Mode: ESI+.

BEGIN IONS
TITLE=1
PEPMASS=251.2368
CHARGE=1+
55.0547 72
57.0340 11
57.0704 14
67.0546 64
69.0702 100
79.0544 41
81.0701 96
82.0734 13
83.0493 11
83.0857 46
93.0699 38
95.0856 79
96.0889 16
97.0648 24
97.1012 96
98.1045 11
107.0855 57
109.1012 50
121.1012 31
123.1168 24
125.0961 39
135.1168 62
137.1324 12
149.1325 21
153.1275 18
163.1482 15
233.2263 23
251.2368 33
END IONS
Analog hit: FA 16:1 | [M+H-H2O]+ | delta +14.0157 | +CH2. Ion formula C17H31O+. Likely change: one more CH2 (methylated form or homolog). The scaffold is a hypothesis. Elutes at 265 s.
Peak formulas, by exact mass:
  55.0547 C4H7+
  57.0340 C3H5O+
  57.0704 C4H9+
  67.0546 C5H7+
  69.0702 C5H9+
  79.0544 C6H7+
  81.0701 C6H9+
  83.0493 C5H7O+
  83.0857 C6H11+
  93.0699 C7H9+
  95.0856 C7H11+
  97.0648 C6H9O+
  97.1012 C7H13+
  107.0855 C8H11+
  109.1012 C8H13+
  121.1012 C9H13+
  123.1168 C9H15+
  125.0961 C8H13O+
  135.1168 C10H15+
  137.1324 C10H17+
  149.1325 C11H17+
  153.1275 C10H17O+ loss of C7H14
  163.1482 C12H19+ loss of C5H12O
  233.2263 C17H29+ loss of H2O
  251.2368 C17H31O+ precursor

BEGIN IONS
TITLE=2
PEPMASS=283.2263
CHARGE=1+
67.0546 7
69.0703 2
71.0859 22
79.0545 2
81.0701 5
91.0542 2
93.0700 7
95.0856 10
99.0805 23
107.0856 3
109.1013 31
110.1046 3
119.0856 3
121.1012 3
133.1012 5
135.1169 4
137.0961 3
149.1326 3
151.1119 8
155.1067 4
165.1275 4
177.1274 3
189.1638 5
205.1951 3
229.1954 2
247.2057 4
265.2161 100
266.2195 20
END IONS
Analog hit: FA 18:2;O | [M+H]+ | delta -14.0157 | -CH2. Ion C17H31O3+, neutral C17H30O3. The link is tentative. Elutes at 237 s.
Peak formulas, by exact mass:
  67.0546 C5H7+
  69.0703 C5H9+
  79.0545 C6H7+
  81.0701 C6H9+
  91.0542 C7H7+
  93.0700 C7H9+
  95.0856 C7H11+
  99.0805 C6H11O+
  107.0856 C8H11+
  109.1013 C8H13+
  119.0856 C9H11+
  121.1012 C9H13+
  133.1012 C10H13+
  135.1169 C10H15+
  137.0961 C9H13O+
  149.1326 C11H17+
  151.1119 C10H15O+
  165.1275 C11H17O+
  229.1954 C17H25+ loss of 3 H2O
  247.2057 C17H27O+ loss of 2 H2O
  265.2161 C17H29O2+ loss of H2O

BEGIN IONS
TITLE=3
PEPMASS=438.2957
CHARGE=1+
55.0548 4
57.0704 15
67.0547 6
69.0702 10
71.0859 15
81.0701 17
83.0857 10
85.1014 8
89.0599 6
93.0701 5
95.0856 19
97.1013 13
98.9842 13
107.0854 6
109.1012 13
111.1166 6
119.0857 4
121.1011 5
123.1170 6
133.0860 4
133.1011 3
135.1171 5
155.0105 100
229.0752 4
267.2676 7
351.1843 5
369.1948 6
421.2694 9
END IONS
The ion is C21H45NO6P+. (p = 0.99). Elutes at 226 s.
Candidates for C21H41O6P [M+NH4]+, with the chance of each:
  CPA(18:0/0:0), CCCCCCCCCCCCCCCCCC(=O)OCC1COP(=O)(O)O1 45%
  CCCCCCCC=CCCCCCCCCC1OCC(COP(=O)(O)O)O1 3%
  none of these 52%
Peak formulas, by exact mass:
  57.0704 C4H9+
  67.0547 C5H7+
  69.0702 C5H9+
  71.0859 C5H11+
  81.0701 C6H9+
  83.0857 C6H11+
  85.1014 C6H13+
  93.0701 C7H9+
  95.0856 C7H11+
  97.1013 C7H13+
  98.9842 H4O4P+
  107.0854 C8H11+
  109.1012 C8H13+
  111.1166 C8H15+
  121.1011 C9H13+
  123.1170 C9H15+
  135.1171 C10H15+
  155.0105 C3H8O5P+
  267.2676 C18H35O+
  421.2694 C21H42O6P+ loss of NH3

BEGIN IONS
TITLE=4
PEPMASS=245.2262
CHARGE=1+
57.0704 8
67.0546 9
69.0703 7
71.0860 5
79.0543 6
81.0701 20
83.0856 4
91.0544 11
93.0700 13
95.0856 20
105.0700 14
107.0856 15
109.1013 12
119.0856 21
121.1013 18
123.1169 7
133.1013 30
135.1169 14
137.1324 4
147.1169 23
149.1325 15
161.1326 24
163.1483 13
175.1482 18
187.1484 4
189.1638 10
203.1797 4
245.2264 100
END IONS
The ion is C18H29+. (p = 1.00). Elutes at 214 s.
Peak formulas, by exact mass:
  57.0704 C4H9+
  67.0546 C5H7+
  69.0703 C5H9+
  71.0860 C5H11+
  79.0543 C6H7+
  81.0701 C6H9+
  83.0856 C6H11+
  91.0544 C7H7+
  93.0700 C7H9+
  95.0856 C7H11+
  105.0700 C8H9+
  107.0856 C8H11+
  109.1013 C8H13+
  119.0856 C9H11+
  121.1013 C9H13+
  123.1169 C9H15+
  133.1013 C10H13+
  135.1169 C10H15+
  137.1324 C10H17+
  147.1169 C11H15+ loss of C7H14
  149.1325 C11H17+ loss of C7H12
  161.1326 C12H17+ loss of C6H12
  163.1483 C12H19+ loss of C6H10
  175.1482 C13H19+ loss of C5H10
  187.1484 C14H19+ loss of C4H10
  189.1638 C14H21+ loss of C4H8
  203.1797 C15H23+ loss of C3H6
  245.2264 C18H29+ precursor

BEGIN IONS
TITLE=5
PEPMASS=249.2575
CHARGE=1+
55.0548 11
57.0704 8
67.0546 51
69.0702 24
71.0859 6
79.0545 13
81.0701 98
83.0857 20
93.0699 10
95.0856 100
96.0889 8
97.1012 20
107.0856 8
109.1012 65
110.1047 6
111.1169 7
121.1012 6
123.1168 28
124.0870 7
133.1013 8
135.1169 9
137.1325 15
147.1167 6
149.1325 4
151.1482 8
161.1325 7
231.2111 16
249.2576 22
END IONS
The ion is C18H33+. (p = 1.00). Elutes at 220 s.
Peak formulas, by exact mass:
  55.0548 C4H7+
  57.0704 C4H9+
  67.0546 C5H7+
  69.0702 C5H9+
  71.0859 C5H11+
  79.0545 C6H7+
  81.0701 C6H9+
  83.0857 C6H11+
  93.0699 C7H9+
  95.0856 C7H11+
  97.1012 C7H13+
  107.0856 C8H11+
  109.1012 C8H13+
  111.1169 C8H15+
  121.1012 C9H13+
  123.1168 C9H15+
  135.1169 C10H15+
  137.1325 C10H17+
  149.1325 C11H17+
  151.1482 C11H19+ loss of C7H14
  249.2576 C18H33+ precursor

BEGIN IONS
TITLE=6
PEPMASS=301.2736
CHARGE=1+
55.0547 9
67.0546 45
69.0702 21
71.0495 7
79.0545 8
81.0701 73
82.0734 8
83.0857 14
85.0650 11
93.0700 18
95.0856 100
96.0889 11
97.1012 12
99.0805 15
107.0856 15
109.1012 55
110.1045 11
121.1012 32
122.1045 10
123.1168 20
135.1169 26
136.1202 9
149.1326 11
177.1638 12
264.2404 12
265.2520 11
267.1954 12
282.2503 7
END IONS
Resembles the [M+H]+ spectrum of FA 18:2;O (m/z 297.2424); the precursor differs by +H4. That gives C18H36O3 ([M+H]+). Reads as four more hydrogens. The formula is firmer than the structure. Elutes at 210 s.
Peak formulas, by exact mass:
  55.0547 C4H7+
  67.0546 C5H7+
  69.0702 C5H9+
  71.0495 C4H7O+
  79.0545 C6H7+
  81.0701 C6H9+
  83.0857 C6H11+
  85.0650 C5H9O+
  93.0700 C7H9+
  95.0856 C7H11+
  97.1012 C7H13+
  99.0805 C6H11O+
  107.0856 C8H11+
  109.1012 C8H13+
  121.1012 C9H13+
  123.1168 C9H15+
  135.1169 C10H15+
  149.1326 C11H17+
  265.2520 C18H33O+ loss of 2 H2O

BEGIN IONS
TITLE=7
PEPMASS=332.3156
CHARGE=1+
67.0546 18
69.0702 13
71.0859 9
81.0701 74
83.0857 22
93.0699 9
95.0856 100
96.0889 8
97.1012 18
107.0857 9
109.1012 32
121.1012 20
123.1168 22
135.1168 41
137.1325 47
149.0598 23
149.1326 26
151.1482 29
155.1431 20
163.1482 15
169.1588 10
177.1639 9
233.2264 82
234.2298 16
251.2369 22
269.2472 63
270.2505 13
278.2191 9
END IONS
C19H42NO3+; most likely C19H38O3 as [M+NH4]+. No structure assigned. (p = 0.91). Elutes at 213 s.
Peak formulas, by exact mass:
  67.0546 C5H7+
  69.0702 C5H9+
  71.0859 C5H11+
  81.0701 C6H9+
  83.0857 C6H11+
  93.0699 C7H9+
  95.0856 C7H11+
  97.1012 C7H13+
  107.0857 C8H11+
  109.1012 C8H13+
  121.1012 C9H13+
  123.1168 C9H15+
  135.1168 C10H15+
  137.1325 C10H17+
  149.1326 C11H17+
  151.1482 C11H19+
  155.1431 C10H19O+
  163.1482 C12H19+
  169.1588 C11H21O+
  177.1639 C13H21+
  233.2264 C17H29+ loss of C2H13NO3
  251.2369 C17H31O+ loss of C2H11NO2
  269.2472 C17H33O2+ loss of C2H9NO

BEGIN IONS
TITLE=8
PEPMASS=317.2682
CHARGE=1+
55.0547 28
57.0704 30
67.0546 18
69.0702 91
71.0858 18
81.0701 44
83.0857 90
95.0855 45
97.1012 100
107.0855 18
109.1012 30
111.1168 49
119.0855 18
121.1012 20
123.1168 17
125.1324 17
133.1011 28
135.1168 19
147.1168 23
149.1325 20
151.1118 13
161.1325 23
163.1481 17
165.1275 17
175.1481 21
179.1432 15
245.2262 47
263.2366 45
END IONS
Level 3: related to the [M+H]+ ion of Methyl 12-hydroxyoctadecanoate, CCCCCCC(O)CCCCCCCCCCC(=O)OC, with +O -CH2 (+1.9793 Da). Ion C18H37O4+, neutral C18H36O4. The formula is firmer than the structure. Elutes at 214 s.
Peak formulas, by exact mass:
  55.0547 C4H7+
  57.0704 C4H9+
  67.0546 C5H7+
  69.0702 C5H9+
  71.0858 C5H11+
  81.0701 C6H9+
  83.0857 C6H11+
  95.0855 C7H11+
  97.1012 C7H13+
  107.0855 C8H11+
  109.1012 C8H13+
  111.1168 C8H15+
  121.1012 C9H13+
  123.1168 C9H15+
  125.1324 C9H17+
  135.1168 C10H15+
  149.1325 C11H17+
  151.1118 C10H15O+
  163.1481 C12H19+
  165.1275 C11H17O+

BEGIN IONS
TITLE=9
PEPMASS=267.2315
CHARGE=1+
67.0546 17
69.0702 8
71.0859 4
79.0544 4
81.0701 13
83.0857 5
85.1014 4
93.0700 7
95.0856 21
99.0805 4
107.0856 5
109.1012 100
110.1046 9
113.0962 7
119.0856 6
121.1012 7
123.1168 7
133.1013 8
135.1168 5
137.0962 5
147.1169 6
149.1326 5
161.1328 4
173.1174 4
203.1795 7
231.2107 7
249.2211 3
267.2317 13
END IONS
The ion is C17H31O2+. (p = 1.00). Elutes at 241 s.
Peak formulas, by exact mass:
  67.0546 C5H7+
  69.0702 C5H9+
  71.0859 C5H11+
  81.0701 C6H9+
  83.0857 C6H11+
  85.1014 C6H13+
  93.0700 C7H9+
  95.0856 C7H11+
  107.0856 C8H11+
  109.1012 C8H13+
  113.0962 C7H13O+
  119.0856 C9H11+
  121.1012 C9H13+
  123.1168 C9H15+
  133.1013 C10H13+
  135.1168 C10H15+
  137.0962 C9H13O+
  149.1326 C11H17+
  203.1795 C15H23+ loss of C2H8O2
  231.2107 C17H27+ loss of 2 H2O
  267.2317 C17H31O2+ precursor

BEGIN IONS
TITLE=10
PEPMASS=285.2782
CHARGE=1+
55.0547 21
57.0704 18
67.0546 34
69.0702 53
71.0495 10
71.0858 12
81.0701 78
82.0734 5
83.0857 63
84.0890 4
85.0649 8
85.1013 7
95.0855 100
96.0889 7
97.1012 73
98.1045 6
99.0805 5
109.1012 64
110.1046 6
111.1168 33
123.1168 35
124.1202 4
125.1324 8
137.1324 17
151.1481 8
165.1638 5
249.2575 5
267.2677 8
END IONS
The ion is C18H37O2+. Likely class: Fatty Acyls. (p = 1.00). Elutes at 220 s.
Peak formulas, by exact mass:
  55.0547 C4H7+
  57.0704 C4H9+
  67.0546 C5H7+
  69.0702 C5H9+
  71.0495 C4H7O+
  71.0858 C5H11+
  81.0701 C6H9+
  83.0857 C6H11+
  85.0649 C5H9O+
  85.1013 C6H13+
  95.0855 C7H11+
  97.1012 C7H13+
  99.0805 C6H11O+
  109.1012 C8H13+
  111.1168 C8H15+
  123.1168 C9H15+
  125.1324 C9H17+
  137.1324 C10H17+
  151.1481 C11H19+
  249.2575 C18H33+ loss of 2 H2O
  267.2677 C18H35O+ loss of H2O

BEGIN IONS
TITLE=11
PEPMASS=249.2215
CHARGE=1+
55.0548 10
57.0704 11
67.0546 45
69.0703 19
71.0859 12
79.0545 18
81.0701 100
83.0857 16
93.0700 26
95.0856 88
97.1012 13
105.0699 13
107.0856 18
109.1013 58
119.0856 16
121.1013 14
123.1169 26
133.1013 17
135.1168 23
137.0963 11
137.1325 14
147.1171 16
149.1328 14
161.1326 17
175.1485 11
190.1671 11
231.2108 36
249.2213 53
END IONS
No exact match. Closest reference: FA 18:2 ([M+H-H2O]+ 263.2369), shifted by -14.0157 (-CH2). That gives C17H29O+. The formula is firmer than the structure. Elutes at 223 s.
Peak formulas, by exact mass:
  67.0546 C5H7+
  69.0703 C5H9+
  71.0859 C5H11+
  79.0545 C6H7+
  81.0701 C6H9+
  83.0857 C6H11+
  93.0700 C7H9+
  95.0856 C7H11+
  97.1012 C7H13+
  105.0699 C8H9+
  107.0856 C8H11+
  109.1013 C8H13+
  119.0856 C9H11+
  121.1013 C9H13+
  123.1169 C9H15+
  133.1013 C10H13+
  135.1168 C10H15+
  137.0963 C9H13O+
  137.1325 C10H17+
  147.1171 C11H15+
  149.1328 C11H17+
  161.1326 C12H17+ loss of C5H12O
  175.1485 C13H19+ loss of C4H10O
  231.2108 C17H27+ loss of H2O
  249.2213 C17H29O+ precursor

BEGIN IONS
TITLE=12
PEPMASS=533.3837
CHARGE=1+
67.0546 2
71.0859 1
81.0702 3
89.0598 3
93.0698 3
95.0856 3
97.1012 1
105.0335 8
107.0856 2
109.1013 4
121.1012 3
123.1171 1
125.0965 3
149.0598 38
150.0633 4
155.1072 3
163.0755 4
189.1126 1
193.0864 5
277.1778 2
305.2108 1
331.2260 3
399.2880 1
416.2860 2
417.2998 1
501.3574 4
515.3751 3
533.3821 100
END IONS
Tentative composition C32H53O6+. (p = 0.76). Elutes at 240 s.
Peak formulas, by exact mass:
  67.0546 C5H7+
  81.0702 C6H9+
  93.0698 C7H9+
  95.0856 C7H11+
  105.0335 C7H5O+
  109.1013 C8H13+
  121.1012 C9H13+
  125.0965 C8H13O+
  149.0598 C9H9O2+
  155.1072 C9H15O2+
  163.0755 C10H11O2+
  193.0864 C11H13O3+
  331.2260 C21H31O3+
  501.3574 C31H49O5+ loss of CH4O
  515.3751 C32H51O5+ loss of H2O
  533.3821 C32H53O6+ precursor

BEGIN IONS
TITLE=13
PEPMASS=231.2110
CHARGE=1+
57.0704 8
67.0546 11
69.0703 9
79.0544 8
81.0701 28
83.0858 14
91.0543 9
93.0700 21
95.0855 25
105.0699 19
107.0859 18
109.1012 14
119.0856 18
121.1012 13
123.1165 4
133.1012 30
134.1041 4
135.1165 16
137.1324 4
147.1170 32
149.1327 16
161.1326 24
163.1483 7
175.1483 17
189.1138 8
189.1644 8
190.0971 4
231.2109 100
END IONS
The ion is C17H27+. (p = 1.00). Elutes at 224 s.
Peak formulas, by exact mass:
  57.0704 C4H9+
  67.0546 C5H7+
  69.0703 C5H9+
  79.0544 C6H7+
  81.0701 C6H9+
  83.0858 C6H11+
  91.0543 C7H7+
  93.0700 C7H9+
  95.0855 C7H11+
  105.0699 C8H9+
  107.0859 C8H11+
  109.1012 C8H13+
  119.0856 C9H11+
  121.1012 C9H13+
  123.1165 C9H15+
  133.1012 C10H13+ loss of C7H14
  135.1165 C10H15+ loss of C7H12
  137.1324 C10H17+ loss of C7H10
  147.1170 C11H15+ loss of C6H12
  149.1327 C11H17+ loss of C6H10
  161.1326 C12H17+ loss of C5H10
  163.1483 C12H19+ loss of C5H8
  175.1483 C13H19+ loss of C4H8
  189.1644 C14H21+ loss of C3H6
  231.2109 C17H27+ precursor

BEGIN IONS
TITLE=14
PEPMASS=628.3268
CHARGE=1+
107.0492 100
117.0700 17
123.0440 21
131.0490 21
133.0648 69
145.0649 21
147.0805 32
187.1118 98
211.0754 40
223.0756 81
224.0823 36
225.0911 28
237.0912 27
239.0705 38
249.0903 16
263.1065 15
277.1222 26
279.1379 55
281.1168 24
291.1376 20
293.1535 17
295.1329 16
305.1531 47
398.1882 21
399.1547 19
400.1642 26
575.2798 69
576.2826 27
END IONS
C38H46NO7+; most likely C38H42O7 as [M+NH4]+. No structure assigned. (p = 0.95). Elutes at 239 s.
Candidates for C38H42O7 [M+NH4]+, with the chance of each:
  Oc1ccc(C=CC(C(O)CCCc2ccc(O)cc2)C2C(O)CC(CCc3ccc(O)cc3)OC2c2ccc(O)cc2)cc1 11%
  none of these 89%
Peak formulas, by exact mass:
  107.0492 C7H7O+
  117.0700 C9H9+
  123.0440 C7H7O2+
  131.0490 C9H7O+
  133.0648 C9H9O+
  145.0649 C10H9O+
  147.0805 C10H11O+
  187.1118 C13H15O+
  211.0754 C14H11O2+
  223.0756 C15H11O2+
  224.0823 C15H12O2+•
  225.0911 C15H13O2+
  237.0912 C16H13O2+
  239.0705 C15H11O3+
  249.0903 C17H13O2+
  263.1065 C18H15O2+
  277.1222 C19H17O2+
  279.1379 C19H19O2+
  281.1168 C18H17O3+
  291.1376 C20H19O2+
  293.1535 C20H21O2+
  295.1329 C19H19O3+
  305.1531 C21H21O2+
  398.1882 C27H26O3+•
  400.1642 C26H24O4+•
  575.2798 C38H39O5+ loss of 2 H2O + NH3

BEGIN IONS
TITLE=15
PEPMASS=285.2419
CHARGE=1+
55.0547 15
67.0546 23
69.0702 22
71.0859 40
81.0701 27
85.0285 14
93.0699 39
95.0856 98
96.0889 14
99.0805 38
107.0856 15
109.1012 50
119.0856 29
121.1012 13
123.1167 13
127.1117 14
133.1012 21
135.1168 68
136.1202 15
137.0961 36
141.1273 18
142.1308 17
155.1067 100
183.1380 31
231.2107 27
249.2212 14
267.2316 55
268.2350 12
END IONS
The ion is C17H33O3+. (p = 0.98). Elutes at 229 s.
Peak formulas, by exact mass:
  55.0547 C4H7+
  67.0546 C5H7+
  69.0702 C5H9+
  71.0859 C5H11+
  81.0701 C6H9+
  85.0285 C4H5O2+
  93.0699 C7H9+
  95.0856 C7H11+
  99.0805 C6H11O+
  107.0856 C8H11+
  109.1012 C8H13+
  119.0856 C9H11+
  121.1012 C9H13+
  123.1167 C9H15+
  127.1117 C8H15O+
  133.1012 C10H13+
  135.1168 C10H15+
  137.0961 C9H13O+
  141.1273 C9H17O+
  155.1067 C9H15O2+
  183.1380 C11H19O2+
  231.2107 C17H27+ loss of 3 H2O
  249.2212 C17H29O+ loss of 2 H2O
  267.2316 C17H31O2+ loss of H2O

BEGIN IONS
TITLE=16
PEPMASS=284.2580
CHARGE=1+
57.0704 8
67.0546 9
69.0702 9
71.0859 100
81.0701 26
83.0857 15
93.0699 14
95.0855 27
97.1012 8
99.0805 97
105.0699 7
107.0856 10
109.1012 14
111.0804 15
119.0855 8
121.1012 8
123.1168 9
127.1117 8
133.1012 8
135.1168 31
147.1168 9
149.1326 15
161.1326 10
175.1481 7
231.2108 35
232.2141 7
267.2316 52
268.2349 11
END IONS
The ion is C17H34NO2+. (p = 0.91). Elutes at 268 s.
Peak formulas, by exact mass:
  57.0704 C4H9+
  67.0546 C5H7+
  69.0702 C5H9+
  71.0859 C5H11+
  81.0701 C6H9+
  83.0857 C6H11+
  93.0699 C7H9+
  95.0855 C7H11+
  97.1012 C7H13+
  99.0805 C6H11O+
  105.0699 C8H9+
  107.0856 C8H11+
  109.1012 C8H13+
  111.0804 C7H11O+
  119.0855 C9H11+
  121.1012 C9H13+
  123.1168 C9H15+
  127.1117 C8H15O+
  133.1012 C10H13+
  135.1168 C10H15+
  147.1168 C11H15+
  149.1326 C11H17+
  231.2108 C17H27+ loss of 2 H2O + NH3
  267.2316 C17H31O2+ loss of NH3

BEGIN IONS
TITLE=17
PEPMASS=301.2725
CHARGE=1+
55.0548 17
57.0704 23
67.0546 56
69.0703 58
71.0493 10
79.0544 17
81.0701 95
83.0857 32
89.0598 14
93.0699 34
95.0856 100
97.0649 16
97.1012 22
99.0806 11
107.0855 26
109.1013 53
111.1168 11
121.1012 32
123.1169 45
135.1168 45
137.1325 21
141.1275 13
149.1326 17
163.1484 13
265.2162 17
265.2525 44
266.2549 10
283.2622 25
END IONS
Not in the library, but it fragments like FA 18:1 offset by +18.0106 = +H2O. Ion formula C18H37O3+. Reads as water added: a hydrated form, or a less dehydrated ion of the same compound. The formula is firmer than the structure. Elutes at 249 s.
Peak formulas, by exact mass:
  55.0548 C4H7+
  57.0704 C4H9+
  67.0546 C5H7+
  69.0703 C5H9+
  71.0493 C4H7O+
  79.0544 C6H7+
  81.0701 C6H9+
  83.0857 C6H11+
  93.0699 C7H9+
  95.0856 C7H11+
  97.0649 C6H9O+
  97.1012 C7H13+
  99.0806 C6H11O+
  107.0855 C8H11+
  109.1013 C8H13+
  111.1168 C8H15+
  121.1012 C9H13+
  123.1169 C9H15+
  135.1168 C10H15+
  137.1325 C10H17+
  141.1275 C9H17O+
  149.1326 C11H17+
  163.1484 C12H19+
  265.2525 C18H33O+ loss of 2 H2O
  283.2622 C18H35O2+ loss of H2O

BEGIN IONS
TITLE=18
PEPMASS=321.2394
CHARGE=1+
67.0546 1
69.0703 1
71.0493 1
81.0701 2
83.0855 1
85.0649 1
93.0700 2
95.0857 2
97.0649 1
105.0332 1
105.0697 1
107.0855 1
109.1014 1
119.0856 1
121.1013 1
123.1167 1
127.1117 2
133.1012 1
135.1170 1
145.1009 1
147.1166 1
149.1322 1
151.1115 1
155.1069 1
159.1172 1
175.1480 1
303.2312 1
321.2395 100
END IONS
The ion is C18H34NaO3+. Another ion of the same compound would help confirm this. (p = 0.92). Elutes at 211 s.
Peak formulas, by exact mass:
  67.0546 C5H7+
  69.0703 C5H9+
  71.0493 C4H7O+
  81.0701 C6H9+
  83.0855 C6H11+
  85.0649 C5H9O+
  93.0700 C7H9+
  95.0857 C7H11+
  97.0649 C6H9O+
  105.0697 C8H9+
  107.0855 C8H11+
  109.1014 C8H13+
  119.0856 C9H11+
  121.1013 C9H13+
  123.1167 C9H15+
  127.1117 C8H15O+
  133.1012 C10H13+
  135.1170 C10H15+
  145.1009 C11H13+
  147.1166 C11H15+
  149.1322 C11H17+
  151.1115 C10H15O+
  155.1069 C9H15O2+
  159.1172 C12H15+
  175.1480 C13H19+
  303.2312 C18H32NaO2+ loss of H2O
  321.2395 C18H34NaO3+ precursor

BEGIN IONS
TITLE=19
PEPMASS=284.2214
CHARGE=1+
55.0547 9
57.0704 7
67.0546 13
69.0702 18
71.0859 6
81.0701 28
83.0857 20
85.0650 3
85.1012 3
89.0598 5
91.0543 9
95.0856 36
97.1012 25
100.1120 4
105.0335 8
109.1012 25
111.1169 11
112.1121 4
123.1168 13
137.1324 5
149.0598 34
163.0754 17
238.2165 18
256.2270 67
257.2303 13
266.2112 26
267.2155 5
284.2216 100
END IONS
The ion is C16H30NO3+. (p = 0.96). Elutes at 217 s.
Peak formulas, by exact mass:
  55.0547 C4H7+
  57.0704 C4H9+
  67.0546 C5H7+
  69.0702 C5H9+
  71.0859 C5H11+
  81.0701 C6H9+
  83.0857 C6H11+
  85.0650 C5H9O+
  85.1012 C6H13+
  91.0543 C7H7+
  95.0856 C7H11+
  97.1012 C7H13+
  100.1120 C6H14N+
  105.0335 C7H5O+
  109.1012 C8H13+
  111.1169 C8H15+
  112.1121 C7H14N+
  123.1168 C9H15+
  137.1324 C10H17+
  149.0598 C9H9O2+
  238.2165 C15H28NO+ loss of CH2O2
  256.2270 C15H30NO2+ loss of CO
  266.2112 C16H28NO2+ loss of H2O
  284.2216 C16H30NO3+ precursor

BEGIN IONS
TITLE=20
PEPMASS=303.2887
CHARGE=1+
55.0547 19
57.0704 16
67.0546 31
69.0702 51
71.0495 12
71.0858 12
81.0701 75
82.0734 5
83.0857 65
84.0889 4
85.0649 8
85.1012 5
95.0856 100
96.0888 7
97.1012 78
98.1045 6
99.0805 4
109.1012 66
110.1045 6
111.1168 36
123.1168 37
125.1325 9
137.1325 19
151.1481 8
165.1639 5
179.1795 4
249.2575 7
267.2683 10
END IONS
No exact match. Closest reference: 9,10-Dihydroxystearic acid, CCCCCCCCC(O)C(O)CCCCCCCC(=O)O ([M+H-H2O]+ 299.2581), shifted by +4.0313 (+H4). That gives C18H39O3+. Reads as four more hydrogens. The link is tentative. Elutes at 220 s.
Peak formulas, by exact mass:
  55.0547 C4H7+
  57.0704 C4H9+
  67.0546 C5H7+
  69.0702 C5H9+
  71.0858 C5H11+
  81.0701 C6H9+
  83.0857 C6H11+
  85.1012 C6H13+
  95.0856 C7H11+
  97.1012 C7H13+
  109.1012 C8H13+
  111.1168 C8H15+
  123.1168 C9H15+
  137.1325 C10H17+
  151.1481 C11H19+
  249.2575 C18H33+ loss of 3 H2O
  267.2683 C18H35O+ loss of 2 H2O

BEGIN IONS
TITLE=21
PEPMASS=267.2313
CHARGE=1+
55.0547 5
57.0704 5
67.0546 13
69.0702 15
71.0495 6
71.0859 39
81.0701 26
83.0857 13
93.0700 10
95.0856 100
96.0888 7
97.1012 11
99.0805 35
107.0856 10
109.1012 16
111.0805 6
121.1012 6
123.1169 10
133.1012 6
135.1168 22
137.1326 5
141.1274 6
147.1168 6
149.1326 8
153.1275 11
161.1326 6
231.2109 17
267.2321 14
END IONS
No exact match. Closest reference: FA 18:2;O ([M+H-H2O]+ 279.2319), shifted by -12.0000 (-C). That gives C17H31O2+. The link is tentative. Elutes at 220 s.
Peak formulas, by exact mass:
  55.0547 C4H7+
  57.0704 C4H9+
  67.0546 C5H7+
  69.0702 C5H9+
  71.0859 C5H11+
  81.0701 C6H9+
  83.0857 C6H11+
  93.0700 C7H9+
  95.0856 C7H11+
  97.1012 C7H13+
  99.0805 C6H11O+
  107.0856 C8H11+
  109.1012 C8H13+
  111.0805 C7H11O+
  121.1012 C9H13+
  123.1169 C9H15+
  133.1012 C10H13+
  135.1168 C10H15+
  137.1326 C10H17+
  141.1274 C9H17O+
  149.1326 C11H17+
  153.1275 C10H17O+
  231.2109 C17H27+ loss of 2 H2O
  267.2321 C17H31O2+ precursor

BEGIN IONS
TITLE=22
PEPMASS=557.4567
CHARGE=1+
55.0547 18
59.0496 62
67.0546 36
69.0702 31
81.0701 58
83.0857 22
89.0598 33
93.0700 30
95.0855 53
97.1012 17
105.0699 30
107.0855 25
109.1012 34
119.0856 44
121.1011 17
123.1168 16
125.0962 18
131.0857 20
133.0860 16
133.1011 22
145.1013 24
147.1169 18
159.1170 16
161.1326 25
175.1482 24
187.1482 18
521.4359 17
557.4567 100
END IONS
The ion is C36H61O4+. (p = 1.00). Elutes at 250 s.
Peak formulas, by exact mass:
  55.0547 C4H7+
  59.0496 C3H7O+
  67.0546 C5H7+
  69.0702 C5H9+
  81.0701 C6H9+
  83.0857 C6H11+
  93.0700 C7H9+
  95.0855 C7H11+
  97.1012 C7H13+
  105.0699 C8H9+
  107.0855 C8H11+
  109.1012 C8H13+
  119.0856 C9H11+
  121.1011 C9H13+
  123.1168 C9H15+
  125.0962 C8H13O+
  131.0857 C10H11+
  133.1011 C10H13+
  145.1013 C11H13+
  147.1169 C11H15+
  159.1170 C12H15+
  161.1326 C12H17+
  175.1482 C13H19+
  187.1482 C14H19+
  521.4359 C36H57O2+ loss of 2 H2O
  557.4567 C36H61O4+ precursor

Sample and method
Organism or sample type: Homo sapiens
Acquired on: Q Exactive
Extract: ethanol-water (9:1)
Method: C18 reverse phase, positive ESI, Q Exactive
Time: day 6
Material: feces
MassIVE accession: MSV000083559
